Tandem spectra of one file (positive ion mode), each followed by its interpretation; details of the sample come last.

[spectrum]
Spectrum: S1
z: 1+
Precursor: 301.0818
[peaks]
(78.0331; 5.95) [C5H4N+]
(106.0284; 39.40) [C6H4NO+]
(124.0387; 100.00) [C6H6NO2+]
(125.0419; 6.98)
(301.0814; 50.98) [C15H13N2O5+ precursor]
Annotation: Tentative composition C15H13N2O5+. Another ion of the same compound would help confirm this. Confidence 0.62. RT = 3.3 min

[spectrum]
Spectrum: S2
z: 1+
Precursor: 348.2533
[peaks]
(120.0803; 95.46) [C8H10N+]
(149.0588; 4.23) [C9H9O2+]
(166.0862; 100.00) [C9H12NO2+]
(167.0876; 12.12)
(227.1985; 6.25)
(348.2493; 6.68) [C21H34NO3+ precursor]
Annotation: Level 2: N-Dodecanoylphenylalanine | C21H33NO3 | [M+H]+ | C(C)CCCCCCCCCC(=O)NC(Cc1ccccc1)C(=O)O Chain isomers are possible. RT = 6.3 min

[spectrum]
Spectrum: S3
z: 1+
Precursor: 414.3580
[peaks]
(86.0961; 55.52) [C5H12N+]
(132.1013; 100.00) [C6H14NO2+]
(133.1036; 6.20)
(265.2531; 4.08)
(350.3441; 8.64)
(378.3326; 4.17)
(396.3464; 94.97) [C24H46NO3+ (H2O lost)]
(397.3494; 22.68)
Annotation: The ion is C24H48NO4+. Confidence 1.00. RT = 6.5 min

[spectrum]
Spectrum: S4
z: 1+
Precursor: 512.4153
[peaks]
(85.1002; 6.37) [C6H13+]
(89.0591; 59.86) [C4H9O2+]
(90.0673; 6.67)
(103.0406; 6.52)
(113.1292; 8.59)
(133.0878; 36.01)
(155.0979; 7.85)
(177.1130; 27.27)
(178.1072; 7.26) [C7H16NO4+]
(227.1996; 10.52) [C14H27O2+]
(241.2148; 8.00) [C15H29O2+]
(247.2037; 6.22)
(257.2462; 24.89) [C16H33O2+]
(327.1985; 10.08)
(363.1674; 6.82)
(461.2976; 8.29)
(495.3871; 100.00) [C26H55O8+ (NH3 lost)]
(496.3882; 31.71)
(497.3961; 13.64)
(509.2841; 6.07)
(510.3069; 8.59)
(512.4154; 48.29) [C26H58NO8+ precursor]
Annotation: The ion is C26H58NO8+. Likely class: Organooxygen compounds. Confidence 0.99. RT = 6.6 min

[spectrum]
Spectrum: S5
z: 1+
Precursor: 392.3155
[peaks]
(86.0956; 46.85) [C5H12N+]
(121.1007; 5.25) [C9H13+]
(132.1012; 100.00) [C6H14NO2+]
(133.1036; 6.52)
(135.1159; 5.27) [C10H15+]
(261.2215; 14.06)
(346.3098; 15.31) [C23H40NO+ (CH2O2 lost)]
(374.3098; 4.65)
(392.3150; 38.50) [C24H42NO3+ precursor]
Annotation: Ion C24H42NO3+, likely [M+H]+ of C24H41NO3; structure open. Likely class: Carboxylic acids and derivatives. Confidence 0.97. RT = 6.9 min

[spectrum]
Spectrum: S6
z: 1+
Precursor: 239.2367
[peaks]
(81.0690; 54.25) [C6H9+]
(83.0847; 52.00) [C6H11+]
(85.1002; 80.13) [C6H13+]
(89.0599; 4.02)
(95.0461; 7.81)
(95.0846; 100.00) [C7H11+]
(97.0990; 25.44)
(99.1169; 12.72) [C7H15+]
(109.1002; 50.00) [C8H13+]
(110.1050; 4.02)
(111.1181; 7.14)
(113.1320; 5.36) [C8H17+]
(123.1155; 18.97) [C9H15+]
(133.0854; 4.69)
(137.1311; 14.06) [C10H17+]
(141.1301; 6.48)
(166.1745; 9.82)
(211.0201; 6.70)
(221.2241; 4.46)
(239.2384; 24.55) [C16H31O+ precursor]
Annotation: The ion is C16H31O+. Likely class: Fatty Acyls. Confidence 1.00. RT = 7.6 min

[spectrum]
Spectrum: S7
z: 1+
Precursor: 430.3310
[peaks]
(120.0806; 88.62) [C8H10N+]
(121.0852; 6.63)
(166.0861; 100.00) [C9H12NO2+]
(167.0907; 10.52)
(430.3304; 22.67) [C27H44NO3+ precursor]
Annotation: Ion C27H44NO3+, likely [M+H]+ of C27H43NO3; structure open. Likely class: Carboxylic acids and derivatives. Confidence 0.98. RT = 7.7 min

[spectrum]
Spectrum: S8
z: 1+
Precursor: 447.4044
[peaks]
(85.1000; 7.89) [C6H13+]
(89.0598; 78.61)
(90.0676; 3.62)
(97.1003; 5.75) [C7H13+]
(107.0707; 12.57) [C4H11O3+]
(108.0757; 3.29)
(111.1170; 4.19) [C8H15+]
(133.0842; 53.76)
(134.0922; 4.68)
(135.0904; 5.01)
(177.1093; 10.35)
(195.1227; 69.34) [C8H19O5+]
(196.1267; 9.28)
(311.2912; 5.26)
(403.3905; 3.45)
(440.6826; 3.45)
(445.2382; 9.12)
(447.4041; 100.00) [C26H55O5+ precursor]
Annotation: Ion C26H55O5+, likely [M+H]+ of C26H54O5; structure open. Confidence 0.93. RT = 8.5 min.
Chance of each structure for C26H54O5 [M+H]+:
- 2-[2-[2-(2-octadecoxyethoxy)ethoxy]ethoxy]ethanol, CCCCCCCCCCCCCCCCCCOCCOCCOCCOCCO: 0.49
- something else: 0.51

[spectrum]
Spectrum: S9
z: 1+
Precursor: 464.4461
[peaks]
(79.0208; 7.32)
(87.0453; 6.63)
(91.0549; 6.87)
(98.9854; 6.63)
(107.0624; 6.87)
(127.1103; 6.63) [C8H15O+]
(154.0805; 8.92)
(165.0156; 6.41)
(178.1264; 7.09)
(207.0319; 14.42)
(218.1175; 9.38)
(227.1981; 8.01)
(252.2665; 19.23)
(264.2679; 100.00) [C18H34N+]
(265.2684; 27.00)
(282.2780; 54.69) [C18H36NO+]
(283.2822; 10.07)
(388.7039; 8.01)
(446.4275; 9.16)
(446.4458; 10.30)
(447.4375; 11.67)
(464.4435; 89.70) [C30H58NO2+ precursor]
Annotation: Tentative composition C30H58NO2+. Likely class: Sphingolipids. Confidence 0.85. RT = 8.8 min

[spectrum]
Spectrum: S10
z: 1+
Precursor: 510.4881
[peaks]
(98.9751; 5.03)
(236.2371; 24.15) [C16H30N+]
(237.2451; 11.04)
(252.2669; 14.10) [C17H34N+]
(254.2457; 5.92)
(264.2690; 100.00)
(265.2732; 13.92)
(280.3046; 6.02)
(282.2800; 18.95)
(283.2815; 6.20)
(292.2992; 28.64) [C20H38N+]
(474.4706; 22.53)
(475.4733; 9.25)
(492.4036; 4.58)
(492.4780; 71.73)
(493.4782; 46.78)
(494.4821; 7.09)
(508.5857; 6.82)
Annotation: Cer 18:1;O2/14:0, C32H63NO3, [M+H]+; ceramide by its class-specific fragments. Double-bond positions are not determined. RT = 9.3 min

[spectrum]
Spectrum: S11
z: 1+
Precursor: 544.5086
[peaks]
(88.0477; 6.71)
(97.0593; 5.84)
(109.0985; 5.63)
(114.0901; 6.06) [C6H12NO+]
(117.0957; 4.76)
(130.0735; 5.41)
(151.1093; 6.27)
(157.1190; 6.49)
(220.2212; 4.54)
(253.2698; 12.34)
(264.2673; 100.00) [C18H34N+]
(265.2676; 19.70)
(270.2704; 4.76)
(282.2826; 11.04)
(283.2803; 14.07)
(312.2957; 9.31)
(347.3713; 4.76)
(447.2209; 6.06)
(447.2702; 5.41)
(542.2578; 7.14)
(542.3963; 8.87)
(544.5120; 49.15) [C36H66NO2+ precursor]
Annotation: The ion is C36H66NO2+. Confidence 0.96. RT = 9.5 min

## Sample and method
Species: Homo sapiens
Mass spectrometer: maXis
Study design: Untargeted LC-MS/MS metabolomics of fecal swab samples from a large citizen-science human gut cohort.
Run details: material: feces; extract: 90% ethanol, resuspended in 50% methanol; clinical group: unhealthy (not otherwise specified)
Dataset: AmericanGut3K dataset
Tags: Fecal
